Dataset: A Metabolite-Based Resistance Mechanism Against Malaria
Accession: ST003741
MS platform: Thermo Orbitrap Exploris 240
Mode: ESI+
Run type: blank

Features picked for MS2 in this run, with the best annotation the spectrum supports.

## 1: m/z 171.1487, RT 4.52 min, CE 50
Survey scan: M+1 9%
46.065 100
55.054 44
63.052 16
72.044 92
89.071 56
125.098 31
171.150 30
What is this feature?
[M+H]+ of C9H18N2O: 3-Cyclohexyl-1,1-dimethylurea, CN(C)C(=O)NC1CCCCC1. Class: Organic carbonic acids and derivatives. Estimated probability 0.90.
Chance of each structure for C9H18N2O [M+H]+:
0.90 3-Cyclohexyl-1,1-dimethylurea, CN(C)C(=O)NC1CCCCC1
0.10 not listed
Annotated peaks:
46.065 = C2H8N+
55.054 = C4H7+
72.044 = C3H6NO+ (loss of C6H13N)
89.071 = C3H9N2O+ (loss of C6H10)
171.150 = C9H19N2O+ (precursor)

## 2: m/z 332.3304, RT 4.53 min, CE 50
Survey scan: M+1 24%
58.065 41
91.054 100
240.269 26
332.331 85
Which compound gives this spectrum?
Benzyl-dimethyl-tetradecylammonium, CCCCCCCCCCCCCC[N+](C)(C)Cc1ccccc1 or a close isomer (C23H42N, [M]+). Class: Benzene and substituted derivatives. Estimated probability 0.97.
Chance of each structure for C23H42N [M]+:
0.97 Benzyl-dimethyl-tetradecylammonium, CCCCCCCCCCCCCC[N+](C)(C)Cc1ccccc1
0.03 not listed
Annotated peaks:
58.065 = C3H8N+
91.054 = C7H7+
240.269 = C16H34N+ (loss of C7H8)
332.331 = C23H42N+ (precursor)

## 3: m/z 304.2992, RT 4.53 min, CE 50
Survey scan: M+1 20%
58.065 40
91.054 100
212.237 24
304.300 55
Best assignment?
Composition C21H38N+; not identified further. Class: Benzene and substituted derivatives. Estimated probability 1.00.
Annotated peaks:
58.065 = C3H8N+
91.054 = C7H7+
212.237 = C14H30N+ (loss of C7H8)
304.300 = C21H38N+ (precursor)

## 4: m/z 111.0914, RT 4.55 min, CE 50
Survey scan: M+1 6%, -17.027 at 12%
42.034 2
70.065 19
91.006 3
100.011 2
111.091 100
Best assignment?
Composition C6H11N2+; not identified further. Estimated probability 0.98.
Annotated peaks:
42.034 = C2H4N+ (loss of C4H7N)
70.065 = C4H8N+ (loss of C2H3N)
111.091 = C6H11N2+ (precursor)

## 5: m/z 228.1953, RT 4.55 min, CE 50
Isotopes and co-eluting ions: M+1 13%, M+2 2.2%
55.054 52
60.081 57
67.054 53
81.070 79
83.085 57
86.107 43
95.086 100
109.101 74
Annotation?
Composition C13H26NO2+; not identified further. Estimated probability 1.00.
Annotated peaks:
55.054 = C4H7+
60.081 = C3H10N+
67.054 = C5H7+
81.070 = C6H9+
83.085 = C6H11+
95.086 = C7H11+
109.101 = C8H13+

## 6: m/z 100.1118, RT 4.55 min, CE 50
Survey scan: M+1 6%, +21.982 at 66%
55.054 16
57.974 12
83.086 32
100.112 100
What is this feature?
Composition C6H14N+; not identified further. Estimated probability 1.00.
Annotated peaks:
55.054 = C4H7+ (loss of C2H7N)
83.086 = C6H11+ (loss of NH3)
100.112 = C6H14N+ (precursor)

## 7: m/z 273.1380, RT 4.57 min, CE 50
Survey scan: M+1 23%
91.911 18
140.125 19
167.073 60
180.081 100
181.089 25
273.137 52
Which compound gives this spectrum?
Best ion formula, uncertain: C19H17N2+. Estimated probability 0.87.
Annotated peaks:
167.073 = C12H9N+•
180.081 = C13H10N+ (loss of C6H7N)
181.089 = C13H11N+•
273.137 = C19H17N2+ (precursor)

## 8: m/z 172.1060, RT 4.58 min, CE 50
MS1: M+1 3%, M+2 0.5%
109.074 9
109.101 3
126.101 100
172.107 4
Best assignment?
Not annotated.

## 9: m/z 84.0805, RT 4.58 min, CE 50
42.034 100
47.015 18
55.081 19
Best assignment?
Composition C5H10N+; not identified further. Possibly formed in the source. Estimated probability 1.00.
Annotated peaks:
42.034 = C2H4N+ (loss of C3H6)

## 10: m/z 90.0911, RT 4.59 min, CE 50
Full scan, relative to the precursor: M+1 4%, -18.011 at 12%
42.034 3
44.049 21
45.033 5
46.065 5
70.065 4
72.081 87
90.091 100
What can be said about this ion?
Ion C4H12NO+, likely [M+H]+ of C4H11NO; structure open. Estimated probability 0.95.
Chance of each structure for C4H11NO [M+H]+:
0.40 Dimethylethanolamine, CN(C)CCO
0.09 4-Amino-1-butanol, NCCCCO
0.04 3-aminobutan-2-ol, CC(N)C(C)O
0.47 not listed
Annotated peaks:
44.049 = C2H6N+ (loss of C2H6O)
45.033 = C2H5O+ (loss of C2H7N)
46.065 = C2H8N+ (loss of C2H4O)
72.081 = C4H10N+ (loss of H2O)
90.091 = C4H12NO+ (precursor)

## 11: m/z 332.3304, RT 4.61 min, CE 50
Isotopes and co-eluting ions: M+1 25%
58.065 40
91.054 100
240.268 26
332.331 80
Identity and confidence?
Benzyl-dimethyl-tetradecylammonium, CCCCCCCCCCCCCC[N+](C)(C)Cc1ccccc1 or a close isomer (C23H42N, [M]+). Class: Benzene and substituted derivatives. Estimated probability 0.97.
Chance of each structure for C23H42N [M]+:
0.97 Benzyl-dimethyl-tetradecylammonium, CCCCCCCCCCCCCC[N+](C)(C)Cc1ccccc1
0.03 not listed
Annotated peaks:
58.065 = C3H8N+
91.054 = C7H7+
240.268 = C16H34N+ (loss of C7H8)
332.331 = C23H42N+ (precursor)

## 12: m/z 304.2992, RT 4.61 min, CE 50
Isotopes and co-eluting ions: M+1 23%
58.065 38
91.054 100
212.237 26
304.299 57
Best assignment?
Benzododecinium, CCCCCCCCCCCC[N+](C)(C)Cc1ccccc1 or a close isomer (C21H38N, [M]+). Class: Benzene and substituted derivatives. Estimated probability 0.97.
Chance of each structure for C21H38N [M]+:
0.97 Benzododecinium, CCCCCCCCCCCC[N+](C)(C)Cc1ccccc1
0.03 not listed
Annotated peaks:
58.065 = C3H8N+
91.054 = C7H7+
212.237 = C14H30N+ (loss of C7H8)
304.299 = C21H38N+ (precursor)

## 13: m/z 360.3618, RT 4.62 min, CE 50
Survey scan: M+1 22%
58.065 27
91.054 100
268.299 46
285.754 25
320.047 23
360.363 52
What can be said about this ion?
Composition C25H46N+; not identified further. Class: Benzene and substituted derivatives. Estimated probability 1.00.
Annotated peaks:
58.065 = C3H8N+
91.054 = C7H7+
268.299 = C18H38N+ (loss of C7H8)
360.363 = C25H46N+ (precursor)

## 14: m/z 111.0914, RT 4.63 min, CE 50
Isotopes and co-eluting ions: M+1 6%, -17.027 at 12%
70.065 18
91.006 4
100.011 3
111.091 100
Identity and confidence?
Composition C6H11N2+; not identified further. Estimated probability 0.98.
Annotated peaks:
70.065 = C4H8N+ (loss of C2H3N)
111.091 = C6H11N2+ (precursor)

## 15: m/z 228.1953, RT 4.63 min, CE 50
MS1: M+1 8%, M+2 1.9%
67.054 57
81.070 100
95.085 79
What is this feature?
Composition C13H26NO2+; not identified further. Estimated probability 1.00.
Annotated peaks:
67.054 = C5H7+
81.070 = C6H9+
95.085 = C7H11+

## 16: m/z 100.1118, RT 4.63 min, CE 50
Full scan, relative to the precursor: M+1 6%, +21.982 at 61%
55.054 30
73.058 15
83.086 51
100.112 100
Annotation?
Composition C6H14N+; not identified further. Estimated probability 1.00.
Annotated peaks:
55.054 = C4H7+ (loss of C2H7N)
83.086 = C6H11+ (loss of NH3)
100.112 = C6H14N+ (precursor)

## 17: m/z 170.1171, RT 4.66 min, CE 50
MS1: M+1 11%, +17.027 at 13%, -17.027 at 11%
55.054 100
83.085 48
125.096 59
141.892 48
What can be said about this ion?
Composition C9H16NO2+; not identified further. Estimated probability 1.00.
Annotated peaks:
55.054 = C4H7+
83.085 = C6H11+ (loss of C3H5NO2)
125.096 = C8H13O+ (loss of CH3NO)

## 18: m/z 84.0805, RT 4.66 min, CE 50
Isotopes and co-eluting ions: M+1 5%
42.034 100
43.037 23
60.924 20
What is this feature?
Composition C5H10N+; not identified further. Possibly formed in the source. Estimated probability 0.90.
Annotated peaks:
42.034 = C2H4N+ (loss of C3H6)

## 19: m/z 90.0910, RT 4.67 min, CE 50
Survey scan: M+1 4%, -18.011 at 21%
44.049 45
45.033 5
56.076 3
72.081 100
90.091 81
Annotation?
Ion C4H12NO+, likely [M+H]+ of C4H11NO; structure open. Class: Organonitrogen compounds. Estimated probability 1.00.
Chance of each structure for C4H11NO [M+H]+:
0.27 2-(ethylamino)ethanol, CCNCCO
0.27 Dimethylethanolamine, CN(C)CCO
0.46 not listed
Annotated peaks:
44.049 = C2H6N+ (loss of C2H6O)
45.033 = C2H5O+ (loss of C2H7N)
72.081 = C4H10N+ (loss of H2O)
90.091 = C4H12NO+ (precursor)

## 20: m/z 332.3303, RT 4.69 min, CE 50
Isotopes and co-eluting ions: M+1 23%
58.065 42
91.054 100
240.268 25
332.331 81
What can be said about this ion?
Benzyl-dimethyl-tetradecylammonium, CCCCCCCCCCCCCC[N+](C)(C)Cc1ccccc1 or a close isomer (C23H42N, [M]+). Class: Benzene and substituted derivatives. Estimated probability 0.97.
Chance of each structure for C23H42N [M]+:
0.97 Benzyl-dimethyl-tetradecylammonium, CCCCCCCCCCCCCC[N+](C)(C)Cc1ccccc1
0.03 not listed
Annotated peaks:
58.065 = C3H8N+
91.054 = C7H7+
240.268 = C16H34N+ (loss of C7H8)
332.331 = C23H42N+ (precursor)

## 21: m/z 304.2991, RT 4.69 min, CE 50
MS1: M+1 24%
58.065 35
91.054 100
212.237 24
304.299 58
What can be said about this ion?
Benzododecinium, CCCCCCCCCCCC[N+](C)(C)Cc1ccccc1 or a close isomer (C21H38N, [M]+). Class: Benzene and substituted derivatives. Estimated probability 0.97.
Chance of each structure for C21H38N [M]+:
0.97 Benzododecinium, CCCCCCCCCCCC[N+](C)(C)Cc1ccccc1
0.03 not listed
Annotated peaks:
58.065 = C3H8N+
91.054 = C7H7+
212.237 = C14H30N+ (loss of C7H8)
304.299 = C21H38N+ (precursor)

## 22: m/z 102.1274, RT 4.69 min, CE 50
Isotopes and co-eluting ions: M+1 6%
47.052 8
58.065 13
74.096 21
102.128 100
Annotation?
Composition C6H16N+; not identified further. Class: Organonitrogen compounds. Estimated probability 1.00.
Chance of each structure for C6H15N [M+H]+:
0.30 Triethylamine, CCN(CC)CC
0.10 hexylamine, CCCCCCN
0.60 not listed
Annotated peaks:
58.065 = C3H8N+ (loss of C3H8)
74.096 = C4H12N+ (loss of C2H4)
102.128 = C6H16N+ (precursor)

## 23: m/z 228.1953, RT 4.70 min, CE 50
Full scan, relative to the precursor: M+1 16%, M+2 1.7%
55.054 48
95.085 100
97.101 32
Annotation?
Composition C13H26NO2+; not identified further. Estimated probability 0.99.
Annotated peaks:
55.054 = C4H7+
95.085 = C7H11+
97.101 = C7H13+

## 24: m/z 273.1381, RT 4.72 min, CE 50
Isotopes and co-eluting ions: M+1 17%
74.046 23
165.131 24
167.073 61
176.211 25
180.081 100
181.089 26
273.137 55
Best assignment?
Composition C19H17N2+; not identified further. Estimated probability 0.95.
Annotated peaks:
167.073 = C12H9N+•
180.081 = C13H10N+ (loss of C6H7N)
181.089 = C13H11N+•
273.137 = C19H17N2+ (precursor)

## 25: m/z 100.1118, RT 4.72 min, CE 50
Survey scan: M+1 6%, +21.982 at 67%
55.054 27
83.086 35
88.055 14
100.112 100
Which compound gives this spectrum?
Composition C6H14N+; not identified further. Estimated probability 1.00.
Annotated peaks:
55.054 = C4H7+ (loss of C2H7N)
83.086 = C6H11+ (loss of NH3)
100.112 = C6H14N+ (precursor)

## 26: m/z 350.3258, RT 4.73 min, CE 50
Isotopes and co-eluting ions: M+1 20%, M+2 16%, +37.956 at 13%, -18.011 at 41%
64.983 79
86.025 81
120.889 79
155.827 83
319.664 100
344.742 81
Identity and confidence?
No confident match or formula.

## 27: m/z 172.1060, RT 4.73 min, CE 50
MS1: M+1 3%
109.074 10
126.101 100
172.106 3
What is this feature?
No annotation.

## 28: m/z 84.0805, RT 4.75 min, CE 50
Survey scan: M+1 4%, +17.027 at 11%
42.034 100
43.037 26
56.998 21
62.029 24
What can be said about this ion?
Composition C5H10N+; not identified further. Possibly formed in the source. Estimated probability 0.98.
Annotated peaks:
42.034 = C2H4N+ (loss of C3H6)

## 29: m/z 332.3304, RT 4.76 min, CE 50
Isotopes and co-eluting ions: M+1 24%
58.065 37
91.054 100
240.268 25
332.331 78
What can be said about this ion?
Composition C23H42N+; not identified further. Class: Benzene and substituted derivatives. Estimated probability 1.00.
Annotated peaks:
58.065 = C3H8N+
91.054 = C7H7+
240.268 = C16H34N+ (loss of C7H8)
332.331 = C23H42N+ (precursor)

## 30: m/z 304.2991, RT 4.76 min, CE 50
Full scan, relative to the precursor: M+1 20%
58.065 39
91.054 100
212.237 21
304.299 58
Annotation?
Composition C21H38N+; not identified further. Class: Benzene and substituted derivatives. Estimated probability 1.00.
Annotated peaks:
58.065 = C3H8N+
91.054 = C7H7+
212.237 = C14H30N+ (loss of C7H8)
304.299 = C21H38N+ (precursor)

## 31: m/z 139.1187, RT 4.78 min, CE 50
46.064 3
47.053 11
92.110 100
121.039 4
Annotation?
Unassigned.

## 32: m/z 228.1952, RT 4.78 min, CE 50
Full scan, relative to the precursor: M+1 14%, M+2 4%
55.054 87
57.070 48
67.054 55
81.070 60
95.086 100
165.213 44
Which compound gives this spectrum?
Composition C13H26NO2+; not identified further. Estimated probability 1.00.
Annotated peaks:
55.054 = C4H7+
57.070 = C4H9+
67.054 = C5H7+
81.070 = C6H9+
95.086 = C7H11+

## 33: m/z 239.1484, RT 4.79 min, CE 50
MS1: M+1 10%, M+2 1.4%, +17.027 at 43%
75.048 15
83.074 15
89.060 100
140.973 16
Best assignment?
Composition C10H23O6+; not identified further. Estimated probability 0.96.
Chance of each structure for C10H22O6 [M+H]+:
0.36 pentaethylene glycol, OCCOCCOCCOCCOCCO
0.64 not listed
Annotated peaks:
89.060 = C4H9O2+

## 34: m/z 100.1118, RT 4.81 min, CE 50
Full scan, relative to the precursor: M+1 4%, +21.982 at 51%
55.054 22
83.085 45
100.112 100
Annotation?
Composition C6H14N+; not identified further. Estimated probability 1.00.
Annotated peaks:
55.054 = C4H7+ (loss of C2H7N)
83.085 = C6H11+ (loss of NH3)
100.112 = C6H14N+ (precursor)

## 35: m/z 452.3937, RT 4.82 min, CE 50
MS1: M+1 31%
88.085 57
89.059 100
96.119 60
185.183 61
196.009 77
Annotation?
Unassigned.

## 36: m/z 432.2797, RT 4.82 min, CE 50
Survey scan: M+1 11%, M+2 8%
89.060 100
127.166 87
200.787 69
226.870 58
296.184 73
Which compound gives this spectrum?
Not annotated.

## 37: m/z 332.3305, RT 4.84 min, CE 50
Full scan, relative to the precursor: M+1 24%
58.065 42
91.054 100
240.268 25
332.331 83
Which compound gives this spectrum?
Benzyl-dimethyl-tetradecylammonium, CCCCCCCCCCCCCC[N+](C)(C)Cc1ccccc1 or a close isomer (C23H42N, [M]+). Class: Benzene and substituted derivatives. Estimated probability 0.97.
Chance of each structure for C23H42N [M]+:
0.97 Benzyl-dimethyl-tetradecylammonium, CCCCCCCCCCCCCC[N+](C)(C)Cc1ccccc1
0.03 not listed
Annotated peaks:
58.065 = C3H8N+
91.054 = C7H7+
240.268 = C16H34N+ (loss of C7H8)
332.331 = C23H42N+ (precursor)

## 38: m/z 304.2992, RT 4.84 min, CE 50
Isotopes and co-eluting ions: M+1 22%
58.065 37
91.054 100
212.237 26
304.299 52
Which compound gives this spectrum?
Benzododecinium, CCCCCCCCCCCC[N+](C)(C)Cc1ccccc1 or a close isomer (C21H38N, [M]+). Class: Benzene and substituted derivatives. Estimated probability 0.97.
Chance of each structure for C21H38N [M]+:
0.97 Benzododecinium, CCCCCCCCCCCC[N+](C)(C)Cc1ccccc1
0.03 not listed
Annotated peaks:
58.065 = C3H8N+
91.054 = C7H7+
212.237 = C14H30N+ (loss of C7H8)
304.299 = C21H38N+ (precursor)
